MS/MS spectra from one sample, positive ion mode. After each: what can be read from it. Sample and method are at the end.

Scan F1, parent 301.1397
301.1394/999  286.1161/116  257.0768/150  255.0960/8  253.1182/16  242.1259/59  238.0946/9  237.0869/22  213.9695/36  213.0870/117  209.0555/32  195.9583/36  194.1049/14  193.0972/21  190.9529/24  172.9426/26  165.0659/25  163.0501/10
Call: C13H21N2O6+; most likely C13H20N2O6 as [M+H]+. No structure assigned. Elutes at 1.1 min.
Fragment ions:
- 301.1394: precursor
- 286.1161: C12H18N2O6+•
- 257.0768: C10H13N2O6+ (loss of C3H8)
- 253.1182: C12H17N2O4+ (loss of CH4O2)
- 242.1259: C11H18N2O4+•
- 237.0869: C11H13N2O4+ (loss of C2H8O2)
- 213.0870: C9H13N2O4+ (loss of C4H8O2)
- 193.0972: C10H13N2O2+
- 165.0659: C8H9N2O2+
- 163.0501: C8H7N2O2+

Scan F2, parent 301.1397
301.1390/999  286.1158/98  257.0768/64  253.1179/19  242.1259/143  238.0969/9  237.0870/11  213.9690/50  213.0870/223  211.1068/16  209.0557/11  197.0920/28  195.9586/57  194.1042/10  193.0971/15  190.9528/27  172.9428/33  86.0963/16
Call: C13H21N2O6+; most likely C13H20N2O6 as [M+H]+. No structure assigned. Elutes at 1.2 min.
Fragment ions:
- 301.1390: precursor
- 286.1158: C12H18N2O6+•
- 257.0768: C10H13N2O6+ (loss of C3H8)
- 253.1179: C12H17N2O4+ (loss of CH4O2)
- 242.1259: C11H18N2O4+•
- 237.0870: C11H13N2O4+ (loss of C2H8O2)
- 213.0870: C9H13N2O4+ (loss of C4H8O2)
- 211.1068: C10H15N2O3+ (loss of C3H6O3)
- 197.0920: C9H13N2O3+
- 193.0971: C10H13N2O2+
- 86.0963: C5H12N+

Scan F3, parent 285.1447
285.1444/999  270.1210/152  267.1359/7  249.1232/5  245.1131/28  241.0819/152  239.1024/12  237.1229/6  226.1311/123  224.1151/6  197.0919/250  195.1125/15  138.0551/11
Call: [M+H]+ of Palythene (C13H20N2O5); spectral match. CC=CNC1=C(OC)C(=NCC(=O)O)CC(O)(CO)C1 The spectrum does not separate it from CCC=NC1=C(OC)C(=NCC(=O)O)CC(O)(CO)C1. Elutes at 1.2 min.
Fragment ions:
- 285.1444: precursor
- 270.1210: C12H18N2O5+•
- 241.0819: C10H13N2O5+ (loss of C3H8)
- 239.1024: C11H15N2O4+ (loss of C2H6O)
- 226.1311: C11H18N2O3+•
- 197.0919: C9H13N2O3+ (loss of C4H8O2)
- 195.1125: C10H15N2O2+ (loss of C3H6O3)
- 138.0551: C7H8NO2+

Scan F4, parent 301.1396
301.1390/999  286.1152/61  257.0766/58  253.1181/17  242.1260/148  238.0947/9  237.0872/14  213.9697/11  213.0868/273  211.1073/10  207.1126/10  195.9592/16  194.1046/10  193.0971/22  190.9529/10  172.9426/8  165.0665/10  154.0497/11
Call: C13H21N2O6+; most likely C13H20N2O6 as [M+H]+. No structure assigned. Likely class: Carboxylic acids and derivatives. Elutes at 1.3 min.
Fragment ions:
- 301.1390: precursor
- 286.1152: C12H18N2O6+•
- 257.0766: C10H13N2O6+ (loss of C3H8)
- 253.1181: C12H17N2O4+ (loss of CH4O2)
- 242.1260: C11H18N2O4+•
- 237.0872: C11H13N2O4+ (loss of C2H8O2)
- 213.0868: C9H13N2O4+ (loss of C4H8O2)
- 193.0971: C10H13N2O2+

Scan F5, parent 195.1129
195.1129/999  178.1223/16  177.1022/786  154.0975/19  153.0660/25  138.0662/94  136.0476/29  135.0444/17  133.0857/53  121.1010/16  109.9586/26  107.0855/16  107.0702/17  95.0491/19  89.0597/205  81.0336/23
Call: Composition C10H15N2O2+; not identified further. Elutes at 1.3 min.
Candidates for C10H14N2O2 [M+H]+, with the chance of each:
- Laccarin, CC(O)=C1C(O)=NC2C1=NCCC2C: 0.12
- not listed: 0.88
Fragment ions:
- 195.1129: precursor
- 177.1022: C10H13N2O+ (loss of H2O)

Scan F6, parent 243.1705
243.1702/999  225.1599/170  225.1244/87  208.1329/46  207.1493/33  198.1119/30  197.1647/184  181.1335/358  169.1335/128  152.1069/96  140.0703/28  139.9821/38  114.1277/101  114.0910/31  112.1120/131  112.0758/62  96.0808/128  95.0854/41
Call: Composition C12H23N2O3+; not identified further. Elutes at 1.4 min.
Fragment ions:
- 243.1702: precursor
- 225.1599: C12H21N2O2+ (loss of H2O)
- 208.1329: C12H18NO2+ (loss of H2O + NH3)
- 207.1493: C12H19N2O+ (loss of 2 H2O)
- 198.1119: C10H16NO3+ (loss of C2H7N)
- 197.1647: C11H21N2O+ (loss of CH2O2)
- 181.1335: C10H17N2O+ (loss of C2H6O2)
- 169.1335: C9H17N2O+ (loss of C3H6O2)
- 152.1069: C9H14NO+ (loss of C3H9NO2)
- 140.0703: C7H10NO2+
- 114.1277: C7H16N+
- 114.0910: C6H12NO+
- 112.1120: C7H14N+
- 112.0758: C6H10NO+
- 96.0808: C6H10N+
- 95.0854: C7H11+

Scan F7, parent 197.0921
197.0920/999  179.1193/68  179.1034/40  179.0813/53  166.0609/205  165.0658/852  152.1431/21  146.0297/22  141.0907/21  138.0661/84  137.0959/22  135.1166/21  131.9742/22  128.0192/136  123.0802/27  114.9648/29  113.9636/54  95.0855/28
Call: Composition C9H13N2O3+; not identified further. May be an in-source fragment. Elutes at 1.4 min.
Fragment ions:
- 197.0920: precursor
- 179.0813: C9H11N2O2+ (loss of H2O)
- 165.0658: C8H9N2O2+ (loss of CH4O)

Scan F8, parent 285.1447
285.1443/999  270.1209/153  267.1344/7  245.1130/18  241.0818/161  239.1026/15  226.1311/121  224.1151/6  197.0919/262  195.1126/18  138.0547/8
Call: [M+H]+, C13H20N2O5, CC=CNC1=C(OC)C(=NCC(=O)O)CC(O)(CO)C1, Palythene [level 2] The spectrum does not separate it from CCC=NC1=C(OC)C(=NCC(=O)O)CC(O)(CO)C1. Elutes at 1.4 min.
Fragment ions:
- 285.1443: precursor
- 270.1209: C12H18N2O5+•
- 267.1344: C13H19N2O4+ (loss of H2O)
- 241.0818: C10H13N2O5+ (loss of C3H8)
- 239.1026: C11H15N2O4+ (loss of C2H6O)
- 226.1311: C11H18N2O3+•
- 197.0919: C9H13N2O3+ (loss of C4H8O2)
- 195.1126: C10H15N2O2+ (loss of C3H6O3)
- 138.0547: C7H8NO2+

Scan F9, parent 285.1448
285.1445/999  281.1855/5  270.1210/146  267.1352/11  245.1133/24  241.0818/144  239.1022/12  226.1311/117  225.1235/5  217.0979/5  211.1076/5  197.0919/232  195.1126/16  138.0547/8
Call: [M+H]+, C13H20N2O5, CC=CNC1=C(OC)C(=NCC(=O)O)CC(O)(CO)C1, Palythene [level 2] Ambiguous: CCC=NC1=C(OC)C(=NCC(=O)O)CC(O)(CO)C1 fits too. Elutes at 1.5 min.
Fragment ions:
- 285.1445: precursor
- 270.1210: C12H18N2O5+•
- 241.0818: C10H13N2O5+ (loss of C3H8)
- 239.1022: C11H15N2O4+ (loss of C2H6O)
- 226.1311: C11H18N2O3+•
- 197.0919: C9H13N2O3+ (loss of C4H8O2)
- 195.1126: C10H15N2O2+ (loss of C3H6O3)
- 138.0547: C7H8NO2+

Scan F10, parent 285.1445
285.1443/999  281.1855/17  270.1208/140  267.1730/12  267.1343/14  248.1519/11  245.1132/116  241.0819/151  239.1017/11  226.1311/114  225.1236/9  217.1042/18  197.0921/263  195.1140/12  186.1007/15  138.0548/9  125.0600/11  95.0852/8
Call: Tentative: Palythene (C13H20N2O5, [M+H]+), CC=CNC1=C(OC)C(=NCC(=O)O)CC(O)(CO)C1, or a close isomer. Could also be CCC=NC1=C(OC)C(=NCC(=O)O)CC(O)(CO)C1. Elutes at 1.6 min.
Fragment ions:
- 285.1443: precursor
- 270.1208: C12H18N2O5+•
- 267.1343: C13H19N2O4+ (loss of H2O)
- 241.0819: C10H13N2O5+ (loss of C3H8)
- 239.1017: C11H15N2O4+ (loss of C2H6O)
- 226.1311: C11H18N2O3+•
- 197.0921: C9H13N2O3+ (loss of C4H8O2)
- 138.0548: C7H8NO2+

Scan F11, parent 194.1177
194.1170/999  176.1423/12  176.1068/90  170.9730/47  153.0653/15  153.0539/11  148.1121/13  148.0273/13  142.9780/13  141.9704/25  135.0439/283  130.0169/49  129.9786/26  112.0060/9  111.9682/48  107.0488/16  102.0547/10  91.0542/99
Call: C11H16NO2+; most likely C11H15NO2 as [M+H]+. No structure assigned. Elutes at 1.9 min.
Candidates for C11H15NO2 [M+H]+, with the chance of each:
- 2-phenyl-2-(propylamino)acetic acid, CCCNC(C(=O)O)c1ccccc1: 0.14
- 1,3-Benzodioxolylbutanamine, CCC(N)Cc1ccc2c(c1)OCO2: 0.05
- not listed: 0.81
Fragment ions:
- 194.1170: precursor
- 176.1068: C11H14NO+ (loss of H2O)
- 148.1121: C10H14N+ (loss of CH2O2)
- 135.0439: C8H7O2+ (loss of C3H9N)
- 107.0488: C7H7O+ (loss of C4H9NO)
- 91.0542: C7H7+

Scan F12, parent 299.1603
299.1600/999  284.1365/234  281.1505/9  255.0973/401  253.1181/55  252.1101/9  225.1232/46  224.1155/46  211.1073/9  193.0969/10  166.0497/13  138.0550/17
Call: C14H23N2O5+; most likely C14H22N2O5 as [M+H]+. No structure assigned. Elutes at 2.1 min.
Fragment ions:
- 299.1600: precursor
- 284.1365: C13H20N2O5+•
- 255.0973: C11H15N2O5+ (loss of C3H8)
- 253.1181: C12H17N2O4+ (loss of C2H6O)
- 225.1232: C11H17N2O3+ (loss of C3H6O2)
- 224.1155: C11H16N2O3+•
- 138.0550: C7H8NO2+

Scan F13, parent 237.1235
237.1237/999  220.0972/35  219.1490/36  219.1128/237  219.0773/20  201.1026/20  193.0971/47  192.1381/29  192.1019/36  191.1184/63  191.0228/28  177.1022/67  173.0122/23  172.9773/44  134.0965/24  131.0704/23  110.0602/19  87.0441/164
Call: Composition C12H17N2O3+; not identified further. Elutes at 2.2 min.
Fragment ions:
- 237.1237: precursor
- 220.0972: C12H14NO3+ (loss of NH3)
- 219.1128: C12H15N2O2+ (loss of H2O)
- 201.1026: C12H13N2O+ (loss of 2 H2O)
- 193.0971: C10H13N2O2+ (loss of C2H4O)
- 192.1019: C11H14NO2+ (loss of CH3NO)
- 191.1184: C11H15N2O+ (loss of CH2O2)
- 177.1022: C10H13N2O+ (loss of C2H4O2)
- 134.0965: C9H12N+
- 131.0704: C6H11O3+
- 110.0602: C6H8NO+
- 87.0441: C4H7O2+

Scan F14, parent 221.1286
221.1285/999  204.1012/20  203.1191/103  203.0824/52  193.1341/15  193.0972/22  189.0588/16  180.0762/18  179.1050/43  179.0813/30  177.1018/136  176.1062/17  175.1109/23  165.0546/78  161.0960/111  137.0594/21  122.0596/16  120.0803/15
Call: Composition C12H17N2O2+; not identified further. Elutes at 2.2 min.
Fragment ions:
- 221.1285: precursor
- 204.1012: C12H14NO2+ (loss of NH3)
- 193.1341: C11H17N2O+ (loss of CO)
- 193.0972: C10H13N2O2+ (loss of C2H4)
- 179.0813: C9H11N2O2+ (loss of C3H6)
- 177.1018: C10H13N2O+ (loss of C2H4O)
- 176.1062: C11H14NO+ (loss of CH3NO)
- 161.0960: C11H13O+ (loss of CH4N2O)
- 137.0594: C8H9O2+ (loss of C4H8N2)
- 122.0596: C7H8NO+ (loss of C5H9NO)
- 120.0803: C8H10N+

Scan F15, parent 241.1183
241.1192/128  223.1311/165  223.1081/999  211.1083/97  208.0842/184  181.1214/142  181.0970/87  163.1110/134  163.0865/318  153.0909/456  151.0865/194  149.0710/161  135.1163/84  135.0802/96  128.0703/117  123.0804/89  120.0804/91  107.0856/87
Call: C11H17N2O4+; most likely C11H16N2O4 as [M+H]+. No structure assigned. Elutes at 2.3 min.
Fragment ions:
- 241.1192: precursor
- 223.1081: C11H15N2O3+ (loss of H2O)
- 211.1083: C10H15N2O3+ (loss of CH2O)
- 208.0842: C10H12N2O3+•
- 181.0970: C9H13N2O2+ (loss of C2H4O2)
- 163.0865: C9H11N2O+ (loss of C2H6O3)
- 153.0909: C9H13O2+ (loss of C2H4N2O2)
- 151.0865: C8H11N2O+ (loss of C3H6O3)
- 149.0710: C8H9N2O+ (loss of C3H8O3)
- 135.1163: C10H15+
- 135.0802: C9H11O+
- 128.0703: C6H10NO2+
- 123.0804: C8H11O+
- 120.0804: C8H10N+
- 107.0856: C8H11+

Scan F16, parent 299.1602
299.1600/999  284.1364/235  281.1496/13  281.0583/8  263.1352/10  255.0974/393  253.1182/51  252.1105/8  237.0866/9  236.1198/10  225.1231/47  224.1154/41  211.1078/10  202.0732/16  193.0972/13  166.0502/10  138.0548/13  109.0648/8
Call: C14H23N2O5+; most likely C14H22N2O5 as [M+H]+. No structure assigned. Likely class: Carboxylic acids and derivatives. Elutes at 2.3 min.
Fragment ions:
- 299.1600: precursor
- 284.1364: C13H20N2O5+•
- 255.0974: C11H15N2O5+ (loss of C3H8)
- 253.1182: C12H17N2O4+ (loss of C2H6O)
- 225.1231: C11H17N2O3+ (loss of C3H6O2)
- 224.1154: C11H16N2O3+•

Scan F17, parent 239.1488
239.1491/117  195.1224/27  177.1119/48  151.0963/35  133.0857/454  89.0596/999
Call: Composition C10H23O6+; not identified further. May be an in-source fragment. Elutes at 2.4 min.
Fragment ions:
- 239.1491: precursor
- 177.1119: C8H17O4+ (loss of C2H6O2)
- 133.0857: C6H13O3+
- 89.0596: C4H9O2+

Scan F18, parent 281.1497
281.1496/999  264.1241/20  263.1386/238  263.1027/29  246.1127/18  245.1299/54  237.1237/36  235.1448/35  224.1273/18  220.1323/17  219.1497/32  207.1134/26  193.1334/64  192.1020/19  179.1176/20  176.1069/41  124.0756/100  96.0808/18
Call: Composition C14H21N2O4+; not identified further. Elutes at 2.4 min.
Fragment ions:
- 281.1496: precursor
- 263.1386: C14H19N2O3+ (loss of H2O)
- 246.1127: C14H16NO3+ (loss of H2O + NH3)
- 237.1237: C12H17N2O3+ (loss of C2H4O)
- 235.1448: C13H19N2O2+ (loss of CH2O2)
- 224.1273: C12H18NO3+ (loss of C2H3NO)
- 220.1323: C13H18NO2+ (loss of CH3NO2)
- 219.1497: C13H19N2O+ (loss of CH2O3)
- 207.1134: C11H15N2O2+ (loss of C3H6O2)
- 193.1334: C11H17N2O+ (loss of C3H4O3)
- 192.1020: C11H14NO2+ (loss of C3H7NO2)
- 179.1176: C10H15N2O+
- 176.1069: C11H14NO+
- 124.0756: C7H10NO+
- 96.0808: C6H10N+

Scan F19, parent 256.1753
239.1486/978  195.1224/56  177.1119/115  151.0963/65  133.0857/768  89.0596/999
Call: [M+NH4]+ of C10H22O6: pentaethylene glycol, OCCOCCOCCOCCOCCO. Elutes at 2.4 min.
Candidates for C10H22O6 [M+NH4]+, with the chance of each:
- pentaethylene glycol, OCCOCCOCCOCCOCCO: 0.91
- not listed: 0.09
Fragment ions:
- 239.1486: C10H23O6+ (loss of NH3)
- 195.1224: C8H19O5+ (loss of C2H7NO)
- 177.1119: C8H17O4+ (loss of C2H9NO2)
- 151.0963: C6H15O4+
- 133.0857: C6H13O3+
- 89.0596: C4H9O2+

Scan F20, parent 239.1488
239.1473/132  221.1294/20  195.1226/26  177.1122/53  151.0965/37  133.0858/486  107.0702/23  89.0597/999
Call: Composition C10H23O6+; not identified further. May be an in-source fragment. Elutes at 2.5 min.
Fragment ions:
- 239.1473: precursor
- 177.1122: C8H17O4+ (loss of C2H6O2)
- 133.0858: C6H13O3+
- 89.0597: C4H9O2+

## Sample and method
Source given for the study: environmental samples
Instrument: Q Exactive
Preparation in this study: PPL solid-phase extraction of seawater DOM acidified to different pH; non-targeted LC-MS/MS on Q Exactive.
Treatment: sample pH 6 before extraction
Setting: coastal pier, seawater
Material: seawater dissolved organic matter
Extract: PPL solid-phase extraction at pH 6
Data set: Non-targted LC-MS/MS of SIO Pier DOM samples pH-opti
